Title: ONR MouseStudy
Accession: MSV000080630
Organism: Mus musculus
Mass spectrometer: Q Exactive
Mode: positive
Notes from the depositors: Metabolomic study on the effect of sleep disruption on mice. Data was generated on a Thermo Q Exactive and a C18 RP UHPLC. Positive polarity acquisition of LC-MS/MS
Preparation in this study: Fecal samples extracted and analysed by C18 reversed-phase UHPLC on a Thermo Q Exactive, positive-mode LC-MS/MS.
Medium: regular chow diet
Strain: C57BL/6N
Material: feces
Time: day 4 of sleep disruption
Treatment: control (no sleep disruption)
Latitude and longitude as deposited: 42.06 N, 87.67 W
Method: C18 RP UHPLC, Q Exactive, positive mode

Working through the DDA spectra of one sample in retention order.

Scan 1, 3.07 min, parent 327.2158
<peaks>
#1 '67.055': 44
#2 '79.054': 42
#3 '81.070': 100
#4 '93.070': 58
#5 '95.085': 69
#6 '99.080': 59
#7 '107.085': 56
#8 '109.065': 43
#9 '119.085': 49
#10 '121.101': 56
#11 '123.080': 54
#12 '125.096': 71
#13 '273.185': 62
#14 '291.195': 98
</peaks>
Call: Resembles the [M+H-H2O]+ spectrum of FA 18:2;O3 (m/z 311.2217); the precursor differs by +O. Ion formula C18H31O5+. Likely change: an extra oxygen (hydroxylated or oxidized form). The scaffold is a hypothesis.
Peak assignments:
m/z 291.195 C18H27O3+ (loss of 2 H2O)
m/z 273.185 C18H25O2+ (loss of 3 H2O)
m/z 125.096 C8H13O+
m/z 123.080 C8H11O+
m/z 121.101 C9H13+
m/z 119.085 C9H11+
m/z 109.065 C7H9O+
m/z 107.085 C8H11+
m/z 99.080 C6H11O+
m/z 95.085 C7H11+
m/z 93.070 C7H9+
m/z 81.070 C6H9+
m/z 79.054 C6H7+
m/z 67.055 C5H7+

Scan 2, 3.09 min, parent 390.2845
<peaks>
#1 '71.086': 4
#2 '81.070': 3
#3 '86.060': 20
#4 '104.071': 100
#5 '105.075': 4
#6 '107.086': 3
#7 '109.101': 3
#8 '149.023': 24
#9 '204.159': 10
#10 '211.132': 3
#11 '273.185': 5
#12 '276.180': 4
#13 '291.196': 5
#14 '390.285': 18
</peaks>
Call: Best formula C20H39NO6 as [M+H]+; not identified further.
Peak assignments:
m/z 390.285 precursor
m/z 291.196 C18H27O3+ (loss of C2H13NO3)
m/z 273.185 C18H25O2+
m/z 204.159 C10H22NO3+
m/z 149.023 C8H5O3+
m/z 104.071 C4H10NO2+
m/z 86.060 C4H8NO+

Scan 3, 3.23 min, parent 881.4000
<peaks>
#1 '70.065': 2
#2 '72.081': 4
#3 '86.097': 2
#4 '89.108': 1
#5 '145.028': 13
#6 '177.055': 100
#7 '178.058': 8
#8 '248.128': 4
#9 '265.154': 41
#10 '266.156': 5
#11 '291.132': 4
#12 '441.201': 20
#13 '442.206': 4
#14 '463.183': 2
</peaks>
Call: Ion formula C48H57N4O12+; adduct and structure open. Likely class: Cinnamic acids and derivatives. Estimated probability 0.97.
Peak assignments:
m/z 265.154 C14H21N2O3+
m/z 248.128 C14H18NO3+
m/z 177.055 C10H9O3+
m/z 145.028 C9H5O2+
Possible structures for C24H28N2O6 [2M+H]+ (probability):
Diferuloyl putrescine, COc1cc(C=CC(=O)NCCCCNC(=O)C=Cc2ccc(O)c(OC)c2)ccc1O: 0.30
not listed: 0.70

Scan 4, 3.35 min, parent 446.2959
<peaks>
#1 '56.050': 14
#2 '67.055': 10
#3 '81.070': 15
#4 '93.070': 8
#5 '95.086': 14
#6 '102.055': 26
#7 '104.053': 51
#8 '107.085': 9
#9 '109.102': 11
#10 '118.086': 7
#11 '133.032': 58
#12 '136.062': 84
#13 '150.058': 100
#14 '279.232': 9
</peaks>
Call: Likely formula C23H43NO5S ([M+H]+, ion C23H44NO5S+). Estimated probability 0.91.
Peak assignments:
m/z 279.232 C18H31O2+
m/z 150.058 C5H12NO2S+
m/z 133.032 C5H9O2S+
m/z 118.086 C5H12NO2+
m/z 109.102 C8H13+
m/z 107.085 C8H11+
m/z 104.053 C4H10NS+
m/z 102.055 C4H8NO2+
m/z 95.086 C7H11+
m/z 93.070 C7H9+
m/z 81.070 C6H9+
m/z 67.055 C5H7+
m/z 56.050 C3H6N+

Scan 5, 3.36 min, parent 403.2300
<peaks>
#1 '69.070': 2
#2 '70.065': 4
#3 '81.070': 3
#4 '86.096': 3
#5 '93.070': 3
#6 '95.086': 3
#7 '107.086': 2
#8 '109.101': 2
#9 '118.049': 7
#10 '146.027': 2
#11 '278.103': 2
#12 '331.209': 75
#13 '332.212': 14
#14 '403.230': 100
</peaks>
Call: Likely formula C18H36O8 ([M+Na]+, ion C18H36NaO8+). Likely class: Carboxylic acids and derivatives. Estimated probability 0.92.
Peak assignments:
m/z 403.230 precursor
m/z 331.209 C15H32NaO6+ (loss of C3H4O2)
m/z 95.086 C7H11+
m/z 93.070 C7H9+
m/z 81.070 C6H9+
Possible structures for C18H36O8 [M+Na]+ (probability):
CCC(C)COCCOCCOCCOCCOCCOCCC(=O)O: 0.30
CCCCCOCCOCCOCCOCCOCCOCCC(=O)O: 0.30
not listed: 0.40

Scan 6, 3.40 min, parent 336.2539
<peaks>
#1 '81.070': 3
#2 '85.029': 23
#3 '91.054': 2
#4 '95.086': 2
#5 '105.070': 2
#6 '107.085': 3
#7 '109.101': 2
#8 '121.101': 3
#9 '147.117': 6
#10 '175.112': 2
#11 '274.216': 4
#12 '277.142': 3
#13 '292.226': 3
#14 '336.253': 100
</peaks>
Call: Ion formula C20H34NO3+; adduct and structure open. Estimated probability 1.00.
Peak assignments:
m/z 336.253 precursor
m/z 292.226 C18H30NO2+ (loss of C2H4O)
m/z 274.216 C18H28NO+ (loss of C2H6O2)
m/z 175.112 C12H15O+
m/z 147.117 C11H15+
m/z 121.101 C9H13+
m/z 109.101 C8H13+
m/z 107.085 C8H11+
m/z 105.070 C8H9+
m/z 95.086 C7H11+
m/z 91.054 C7H7+
m/z 85.029 C4H5O2+
m/z 81.070 C6H9+

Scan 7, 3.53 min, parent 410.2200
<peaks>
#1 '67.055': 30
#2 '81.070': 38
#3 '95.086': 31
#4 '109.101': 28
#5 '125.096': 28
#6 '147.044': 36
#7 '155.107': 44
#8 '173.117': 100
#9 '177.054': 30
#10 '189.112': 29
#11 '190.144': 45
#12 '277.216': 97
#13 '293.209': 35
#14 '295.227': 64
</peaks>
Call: Ion formula C18H36NO7S+; adduct and structure open. Estimated probability 0.90.
Peak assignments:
m/z 190.144 C9H20NO3+
m/z 189.112 C9H17O4+
m/z 177.054 C10H9O3+
m/z 173.117 C9H17O3+
m/z 155.107 C9H15O2+
m/z 147.044 C9H7O2+
m/z 125.096 C8H13O+
m/z 109.101 C8H13+
m/z 95.086 C7H11+
m/z 81.070 C6H9+
m/z 67.055 C5H7+

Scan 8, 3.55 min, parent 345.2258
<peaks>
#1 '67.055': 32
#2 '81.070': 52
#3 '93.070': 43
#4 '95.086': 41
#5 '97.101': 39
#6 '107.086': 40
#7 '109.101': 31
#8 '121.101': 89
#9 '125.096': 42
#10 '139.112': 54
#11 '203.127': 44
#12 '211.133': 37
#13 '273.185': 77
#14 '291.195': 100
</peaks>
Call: Likely formula C18H32O6 ([M+H]+, ion C18H33O6+). Estimated probability 0.98.
Peak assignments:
m/z 291.195 C18H27O3+ (loss of 3 H2O)
m/z 273.185 C18H25O2+ (loss of H8O4)
m/z 211.133 C12H19O3+
m/z 203.127 C10H19O4+
m/z 139.112 C9H15O+
m/z 125.096 C8H13O+
m/z 121.101 C9H13+
m/z 109.101 C8H13+
m/z 107.086 C8H11+
m/z 97.101 C7H13+
m/z 95.086 C7H11+
m/z 93.070 C7H9+
m/z 81.070 C6H9+
m/z 67.055 C5H7+
Possible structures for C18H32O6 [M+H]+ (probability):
delta14-9-PhytoF, CCC(O)C=CC(O)C1CC(O)C(CCCCCCCC(=O)O)O1: 0.13
FA 18:2+4O, CCC(O)C1CC(O)C(C=CC(O)CCCCCCCC(=O)O)O1: 0.08
delta10-13-PhytoF, CCC1OC(C(O)C=CC(O)CCCCCCCC(=O)O)CC1O: 0.06
delta14-10-PhytoF, CCC(O)C=CC1OC(C(O)CCCCCCCC(=O)O)CC1O: 0.04
not listed: 0.69

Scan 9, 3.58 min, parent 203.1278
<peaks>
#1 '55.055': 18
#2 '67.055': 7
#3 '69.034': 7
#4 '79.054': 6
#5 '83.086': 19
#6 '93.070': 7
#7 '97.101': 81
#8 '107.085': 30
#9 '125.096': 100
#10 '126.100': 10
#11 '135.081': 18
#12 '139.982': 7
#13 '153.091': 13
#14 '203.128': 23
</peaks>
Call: Ion formula C10H19O4+; adduct and structure open. Estimated probability 1.00. Possibly an in-source product of 8.
Peak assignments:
m/z 203.128 precursor
m/z 153.091 C9H13O2+ (loss of CH6O2)
m/z 135.081 C9H11O+ (loss of CH8O3)
m/z 125.096 C8H13O+ (loss of C2H6O3)
m/z 107.085 C8H11+ (loss of C2H8O4)
m/z 97.101 C7H13+
m/z 93.070 C7H9+
m/z 83.086 C6H11+
m/z 79.054 C6H7+
m/z 69.034 C4H5O+
m/z 67.055 C5H7+
m/z 55.055 C4H7+

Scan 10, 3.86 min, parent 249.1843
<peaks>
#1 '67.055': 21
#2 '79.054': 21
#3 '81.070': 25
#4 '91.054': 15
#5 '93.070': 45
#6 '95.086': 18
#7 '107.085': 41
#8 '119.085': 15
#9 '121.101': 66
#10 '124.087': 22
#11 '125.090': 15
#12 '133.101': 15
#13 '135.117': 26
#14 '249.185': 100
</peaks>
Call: Ion formula C16H25O2+; adduct and structure open. Estimated probability 1.00.
Peak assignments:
m/z 249.185 precursor
m/z 135.117 C10H15+
m/z 133.101 C10H13+
m/z 121.101 C9H13+
m/z 119.085 C9H11+
m/z 107.085 C8H11+
m/z 95.086 C7H11+
m/z 93.070 C7H9+
m/z 91.054 C7H7+
m/z 81.070 C6H9+
m/z 79.054 C6H7+
m/z 67.055 C5H7+

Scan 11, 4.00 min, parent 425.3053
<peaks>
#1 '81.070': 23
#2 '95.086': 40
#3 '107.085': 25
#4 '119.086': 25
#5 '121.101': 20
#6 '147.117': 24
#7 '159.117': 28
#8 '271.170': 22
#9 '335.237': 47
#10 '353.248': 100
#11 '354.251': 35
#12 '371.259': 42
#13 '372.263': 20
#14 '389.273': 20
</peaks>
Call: Best ion formula, uncertain: C28H41O3+. Estimated probability 0.74.
Peak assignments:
m/z 371.259 C24H35O3+ (loss of C4H6)
m/z 353.248 C24H33O2+ (loss of C4H8O)
m/z 335.237 C24H31O+ (loss of C4H10O2)
m/z 271.170 C18H23O2+
m/z 159.117 C12H15+
m/z 147.117 C11H15+
m/z 121.101 C9H13+
m/z 119.086 C9H11+
m/z 107.085 C8H11+
m/z 95.086 C7H11+
m/z 81.070 C6H9+

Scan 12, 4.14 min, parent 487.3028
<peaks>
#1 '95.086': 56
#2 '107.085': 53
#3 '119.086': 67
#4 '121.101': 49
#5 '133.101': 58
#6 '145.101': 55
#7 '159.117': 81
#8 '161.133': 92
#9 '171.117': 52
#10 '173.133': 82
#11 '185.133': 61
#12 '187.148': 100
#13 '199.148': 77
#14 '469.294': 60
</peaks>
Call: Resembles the [M+H]+ spectrum of ilexgeninA (CC1CCC2(C(=O)O)CCC3(C)C(=CCC4C5(C)CCC(O)C(C)(C(=O)O)C5CCC43C)C2C1(C)O, m/z 503.3367); the precursor differs by -CH4. That gives C29H42O6 ([M+H]+). The scaffold is a hypothesis.
Peak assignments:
m/z 469.294 C29H41O5+ (loss of H2O)
m/z 199.148 C15H19+
m/z 187.148 C14H19+
m/z 185.133 C14H17+
m/z 173.133 C13H17+
m/z 171.117 C13H15+
m/z 161.133 C12H17+
m/z 159.117 C12H15+
m/z 145.101 C11H13+
m/z 133.101 C10H13+
m/z 121.101 C9H13+
m/z 119.086 C9H11+
m/z 107.085 C8H11+
m/z 95.086 C7H11+

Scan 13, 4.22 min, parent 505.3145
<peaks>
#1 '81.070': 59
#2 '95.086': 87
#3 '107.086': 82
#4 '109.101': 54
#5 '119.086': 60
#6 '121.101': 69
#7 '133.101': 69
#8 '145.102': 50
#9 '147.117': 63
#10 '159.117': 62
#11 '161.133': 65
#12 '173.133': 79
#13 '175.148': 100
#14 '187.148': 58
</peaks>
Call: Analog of ilexgeninA (CC1CCC2(C(=O)O)CCC3(C)C(=CCC4C5(C)CCC(O)C(C)(C(=O)O)C5CCC43C)C2C1(C)O); mass difference +1.9793, +O -CH2. That gives C29H44O7 ([M+H]+). The link is tentative.
Peak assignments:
m/z 187.148 C14H19+
m/z 175.148 C13H19+
m/z 173.133 C13H17+
m/z 161.133 C12H17+
m/z 159.117 C12H15+
m/z 147.117 C11H15+
m/z 145.102 C11H13+
m/z 133.101 C10H13+
m/z 121.101 C9H13+
m/z 119.086 C9H11+
m/z 109.101 C8H13+
m/z 107.086 C8H11+
m/z 95.086 C7H11+
m/z 81.070 C6H9+

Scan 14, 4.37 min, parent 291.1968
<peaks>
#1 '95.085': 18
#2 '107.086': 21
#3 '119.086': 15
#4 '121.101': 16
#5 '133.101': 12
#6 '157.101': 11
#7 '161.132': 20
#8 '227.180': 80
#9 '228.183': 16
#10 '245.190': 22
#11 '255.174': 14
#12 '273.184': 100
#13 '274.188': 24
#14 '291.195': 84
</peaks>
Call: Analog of Haageanolide (C=C1C(=O)OC2C=C(C)CCC=C(C)C(O)CC12); mass difference +42.0470, +C3H6. So [M+H]+ of C18H26O3. The scaffold is a hypothesis.
Peak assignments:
m/z 291.195 precursor
m/z 273.184 C18H25O2+ (loss of H2O)
m/z 255.174 C18H23O+ (loss of 2 H2O)
m/z 245.190 C17H25O+ (loss of CH2O2)
m/z 227.180 C17H23+ (loss of CH2O2 + H2O)
m/z 161.132 C12H17+
m/z 157.101 C12H13+
m/z 133.101 C10H13+
m/z 121.101 C9H13+
m/z 119.086 C9H11+
m/z 107.086 C8H11+
m/z 95.085 C7H11+

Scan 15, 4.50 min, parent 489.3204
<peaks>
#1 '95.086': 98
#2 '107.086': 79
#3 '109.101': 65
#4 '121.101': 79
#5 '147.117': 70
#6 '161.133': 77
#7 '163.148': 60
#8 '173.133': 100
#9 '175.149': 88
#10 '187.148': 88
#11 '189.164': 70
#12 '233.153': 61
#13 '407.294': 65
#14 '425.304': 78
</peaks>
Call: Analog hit: ilexgeninA | CC1CCC2(C(=O)O)CCC3(C)C(=CCC4C5(C)CCC(O)C(C)(C(=O)O)C5CCC43C)C2C1(C)O | [M+H]+ | delta -14.0157 | -CH2. That gives C29H44O6 ([M+H]+). Reads as one CH2 fewer (demethylated form or lower homolog). The scaffold is a hypothesis.
Peak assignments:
m/z 425.304 C28H41O3+ (loss of CH2O2 + H2O)
m/z 407.294 C28H39O2+ (loss of CH6O4)
m/z 233.153 C15H21O2+
m/z 189.164 C14H21+
m/z 187.148 C14H19+
m/z 175.149 C13H19+
m/z 173.133 C13H17+
m/z 163.148 C12H19+
m/z 161.133 C12H17+
m/z 147.117 C11H15+
m/z 121.101 C9H13+
m/z 109.101 C8H13+
m/z 107.086 C8H11+
m/z 95.086 C7H11+

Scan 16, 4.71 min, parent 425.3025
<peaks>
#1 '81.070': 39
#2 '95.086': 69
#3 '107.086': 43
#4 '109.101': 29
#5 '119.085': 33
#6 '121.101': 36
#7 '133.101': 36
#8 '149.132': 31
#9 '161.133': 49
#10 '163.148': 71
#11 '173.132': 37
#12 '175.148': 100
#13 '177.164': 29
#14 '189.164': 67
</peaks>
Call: Ion formula C28H41O3+; adduct and structure open. Estimated probability 1.00.
Peak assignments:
m/z 189.164 C14H21+
m/z 177.164 C13H21+
m/z 175.148 C13H19+
m/z 173.132 C13H17+
m/z 163.148 C12H19+
m/z 161.133 C12H17+
m/z 149.132 C11H17+
m/z 133.101 C10H13+
m/z 121.101 C9H13+
m/z 119.085 C9H11+
m/z 109.101 C8H13+
m/z 107.086 C8H11+
m/z 95.086 C7H11+
m/z 81.070 C6H9+

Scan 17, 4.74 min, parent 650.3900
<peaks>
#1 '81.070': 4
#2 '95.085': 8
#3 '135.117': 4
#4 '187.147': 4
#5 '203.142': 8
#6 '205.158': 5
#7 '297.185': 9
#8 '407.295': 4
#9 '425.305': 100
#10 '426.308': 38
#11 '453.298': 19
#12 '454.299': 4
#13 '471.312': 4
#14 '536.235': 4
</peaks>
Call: Ion formula C35H56NO10+; adduct and structure open. Estimated probability 0.98.
Peak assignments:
m/z 471.312 C29H43O5+
m/z 453.298 C29H41O4+
m/z 425.305 C28H41O3+
m/z 407.295 C28H39O2+
m/z 297.185 C20H25O2+
m/z 205.158 C14H21O+
m/z 203.142 C14H19O+
m/z 135.117 C10H15+
m/z 95.085 C7H11+

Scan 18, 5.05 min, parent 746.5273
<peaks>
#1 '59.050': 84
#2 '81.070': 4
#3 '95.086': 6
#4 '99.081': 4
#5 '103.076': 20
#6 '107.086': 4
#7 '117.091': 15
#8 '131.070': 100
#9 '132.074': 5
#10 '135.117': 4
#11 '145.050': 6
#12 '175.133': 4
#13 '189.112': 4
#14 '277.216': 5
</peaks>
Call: Likely formula C36H72O14 ([M+NH4]+, ion C36H76NO14+). Likely class: Organooxygen compounds. Estimated probability 0.92.
Peak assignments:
m/z 277.216 C18H29O2+
m/z 189.112 C9H17O4+
m/z 175.133 C9H19O3+
m/z 145.050 C6H9O4+
m/z 131.070 C6H11O3+
m/z 117.091 C6H13O2+
m/z 103.076 C5H11O2+
m/z 95.086 C7H11+
m/z 59.050 C3H7O+
Possible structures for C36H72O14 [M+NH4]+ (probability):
CC(O)COC(C)COC(C)COC(C)COC(C)COC(C)COC(C)COC(C)COC(C)COC(C)COC(C)COCCC(=O)O: 0.15
not listed: 0.85

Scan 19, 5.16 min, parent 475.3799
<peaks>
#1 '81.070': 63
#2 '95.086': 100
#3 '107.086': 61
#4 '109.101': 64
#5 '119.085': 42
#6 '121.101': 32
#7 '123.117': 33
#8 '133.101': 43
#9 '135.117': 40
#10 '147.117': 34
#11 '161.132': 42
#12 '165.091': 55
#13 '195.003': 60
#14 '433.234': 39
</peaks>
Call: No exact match. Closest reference: Protopanaxadiol, CC(C)=CCCC(C)(O)C1CCC2(C)C1C(O)CC1C3(C)CCC(O)C(C)(C)C3CCC12C ([M+H-H2O]+ 443.3884), shifted by +31.9898 (+O2). That gives C30H51O4+. Treat the relationship as a lead only.
Peak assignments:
m/z 165.091 C10H13O2+
m/z 161.132 C12H17+
m/z 147.117 C11H15+
m/z 135.117 C10H15+
m/z 133.101 C10H13+
m/z 123.117 C9H15+
m/z 121.101 C9H13+
m/z 119.085 C9H11+
m/z 109.101 C8H13+
m/z 107.086 C8H11+
m/z 95.086 C7H11+
m/z 81.070 C6H9+

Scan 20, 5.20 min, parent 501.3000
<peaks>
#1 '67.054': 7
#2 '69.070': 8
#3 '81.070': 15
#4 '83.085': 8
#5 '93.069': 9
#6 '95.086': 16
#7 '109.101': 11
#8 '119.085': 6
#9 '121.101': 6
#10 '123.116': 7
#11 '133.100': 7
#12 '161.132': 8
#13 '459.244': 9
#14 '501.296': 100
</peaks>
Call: Formula C28H46O5 ([M+K]+), rings plus double bonds: 6. No structure assigned.
Peak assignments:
m/z 501.296 precursor
m/z 161.132 C12H17+
m/z 123.116 C9H15+
m/z 121.101 C9H13+
m/z 119.085 C9H11+
m/z 109.101 C8H13+
m/z 95.086 C7H11+
m/z 93.069 C7H9+
m/z 83.085 C6H11+
m/z 81.070 C6H9+
m/z 69.070 C5H9+
m/z 67.054 C5H7+

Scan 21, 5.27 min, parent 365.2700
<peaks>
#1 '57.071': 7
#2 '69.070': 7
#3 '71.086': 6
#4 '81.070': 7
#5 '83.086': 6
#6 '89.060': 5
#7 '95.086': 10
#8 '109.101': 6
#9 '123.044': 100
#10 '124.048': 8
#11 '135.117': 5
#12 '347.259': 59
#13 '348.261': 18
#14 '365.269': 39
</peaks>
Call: Ion formula C22H37O4+; adduct and structure open. Estimated probability 0.99.
Peak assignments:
m/z 365.269 precursor
m/z 347.259 C22H35O3+ (loss of H2O)
m/z 135.117 C10H15+
m/z 123.044 C7H7O2+
m/z 109.101 C8H13+
m/z 95.086 C7H11+
m/z 83.086 C6H11+
m/z 81.070 C6H9+
m/z 71.086 C5H11+
m/z 69.070 C5H9+
m/z 57.071 C4H9+

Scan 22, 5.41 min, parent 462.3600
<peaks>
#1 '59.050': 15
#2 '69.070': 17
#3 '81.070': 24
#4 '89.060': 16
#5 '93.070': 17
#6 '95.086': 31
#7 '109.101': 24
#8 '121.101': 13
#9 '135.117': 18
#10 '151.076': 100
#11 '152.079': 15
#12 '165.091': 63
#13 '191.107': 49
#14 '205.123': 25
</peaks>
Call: Likely formula C28H44O4 ([M+NH4]+, ion C28H48NO4+). Likely class: Prenol lipids. Estimated probability 0.93.
Peak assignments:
m/z 205.123 C13H17O2+
m/z 191.107 C12H15O2+
m/z 165.091 C10H13O2+
m/z 151.076 C9H11O2+
m/z 135.117 C10H15+
m/z 121.101 C9H13+
m/z 109.101 C8H13+
m/z 95.086 C7H11+
m/z 93.070 C7H9+
m/z 81.070 C6H9+
m/z 69.070 C5H9+
m/z 59.050 C3H7O+

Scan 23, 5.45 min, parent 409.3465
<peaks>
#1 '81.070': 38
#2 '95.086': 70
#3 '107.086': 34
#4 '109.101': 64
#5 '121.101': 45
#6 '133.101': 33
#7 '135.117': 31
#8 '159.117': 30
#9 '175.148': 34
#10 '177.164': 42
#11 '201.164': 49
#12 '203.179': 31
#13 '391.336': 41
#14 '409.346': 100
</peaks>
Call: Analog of 17(21)-Hopen-6-one (CC(C)C1=C2CCC3(C)C(CCC4C5(C)CCCC(C)(C)C5C(=O)CC43C)C2(C)CC1); mass difference -16.0313, -CH4. So [M+H]+ of C29H44O. The scaffold is a hypothesis.
Peak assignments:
m/z 409.346 precursor
m/z 391.336 C29H43+ (loss of H2O)
m/z 203.179 C15H23+
m/z 201.164 C15H21+
m/z 177.164 C13H21+
m/z 175.148 C13H19+
m/z 159.117 C12H15+
m/z 135.117 C10H15+
m/z 133.101 C10H13+
m/z 121.101 C9H13+
m/z 109.101 C8H13+
m/z 107.086 C8H11+
m/z 95.086 C7H11+
m/z 81.070 C6H9+

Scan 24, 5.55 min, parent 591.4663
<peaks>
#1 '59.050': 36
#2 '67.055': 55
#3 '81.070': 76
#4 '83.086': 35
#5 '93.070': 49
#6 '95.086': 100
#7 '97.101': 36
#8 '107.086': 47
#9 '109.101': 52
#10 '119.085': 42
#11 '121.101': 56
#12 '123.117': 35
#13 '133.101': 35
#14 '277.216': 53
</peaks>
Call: Ion formula C36H63O6+; adduct and structure open. Estimated probability 0.99.
Peak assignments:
m/z 277.216 C18H29O2+
m/z 133.101 C10H13+
m/z 123.117 C9H15+
m/z 121.101 C9H13+
m/z 119.085 C9H11+
m/z 109.101 C8H13+
m/z 107.086 C8H11+
m/z 97.101 C7H13+
m/z 95.086 C7H11+
m/z 93.070 C7H9+
m/z 83.086 C6H11+
m/z 81.070 C6H9+
m/z 67.055 C5H7+
m/z 59.050 C3H7O+

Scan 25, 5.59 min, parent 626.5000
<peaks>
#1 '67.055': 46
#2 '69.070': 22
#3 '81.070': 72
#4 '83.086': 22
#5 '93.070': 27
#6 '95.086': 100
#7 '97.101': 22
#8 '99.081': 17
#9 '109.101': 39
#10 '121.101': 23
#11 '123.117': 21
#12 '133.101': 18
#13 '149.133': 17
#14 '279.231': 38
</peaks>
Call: Likely formula C36H64O7 ([M+NH4]+, ion C36H68NO7+). Likely class: Fatty Acyls. Estimated probability 0.92.
Peak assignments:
m/z 279.231 C18H31O2+
m/z 149.133 C11H17+
m/z 133.101 C10H13+
m/z 123.117 C9H15+
m/z 121.101 C9H13+
m/z 109.101 C8H13+
m/z 99.081 C6H11O+
m/z 97.101 C7H13+
m/z 95.086 C7H11+
m/z 93.070 C7H9+
m/z 83.086 C6H11+
m/z 81.070 C6H9+
m/z 69.070 C5H9+
m/z 67.055 C5H7+

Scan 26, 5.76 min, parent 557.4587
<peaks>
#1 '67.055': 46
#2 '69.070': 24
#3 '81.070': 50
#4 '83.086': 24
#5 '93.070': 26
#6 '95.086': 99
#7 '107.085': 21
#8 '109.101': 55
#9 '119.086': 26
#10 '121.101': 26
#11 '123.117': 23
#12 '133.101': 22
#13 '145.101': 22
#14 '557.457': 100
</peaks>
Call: Ion formula C36H61O4+; adduct and structure open. Likely class: Fatty Acyls. Estimated probability 1.00.
Peak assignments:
m/z 557.457 precursor
m/z 145.101 C11H13+
m/z 133.101 C10H13+
m/z 123.117 C9H15+
m/z 121.101 C9H13+
m/z 119.086 C9H11+
m/z 109.101 C8H13+
m/z 107.085 C8H11+
m/z 95.086 C7H11+
m/z 93.070 C7H9+
m/z 83.086 C6H11+
m/z 81.070 C6H9+
m/z 69.070 C5H9+
m/z 67.055 C5H7+

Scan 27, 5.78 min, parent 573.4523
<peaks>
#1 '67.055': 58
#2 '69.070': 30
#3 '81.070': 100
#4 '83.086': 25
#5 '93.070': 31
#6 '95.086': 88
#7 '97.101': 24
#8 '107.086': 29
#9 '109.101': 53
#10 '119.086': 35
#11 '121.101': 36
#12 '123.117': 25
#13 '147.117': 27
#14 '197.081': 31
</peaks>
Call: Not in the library, but it fragments like 4,5,9,9,13,20,20-heptamethyl-24-oxahexacyclo[17.3.2.0<1,18>.0<4,17>.0<5,14>.0< 8,13>]tetracos-10-yl acetate (CC(=O)OC1CCC2(C)C(CCC3(C)C2CCC2C4C5OCC4(CCC5(C)C)CCC23C)C1(C)C) offset by +88.0524 = +C4H8O2. Likely C36H60O5, observed as [M+H]+. The formula is firmer than the structure.
Peak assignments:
m/z 147.117 C11H15+
m/z 123.117 C9H15+
m/z 121.101 C9H13+
m/z 119.086 C9H11+
m/z 109.101 C8H13+
m/z 107.086 C8H11+
m/z 97.101 C7H13+
m/z 95.086 C7H11+
m/z 93.070 C7H9+
m/z 83.086 C6H11+
m/z 81.070 C6H9+
m/z 69.070 C5H9+
m/z 67.055 C5H7+
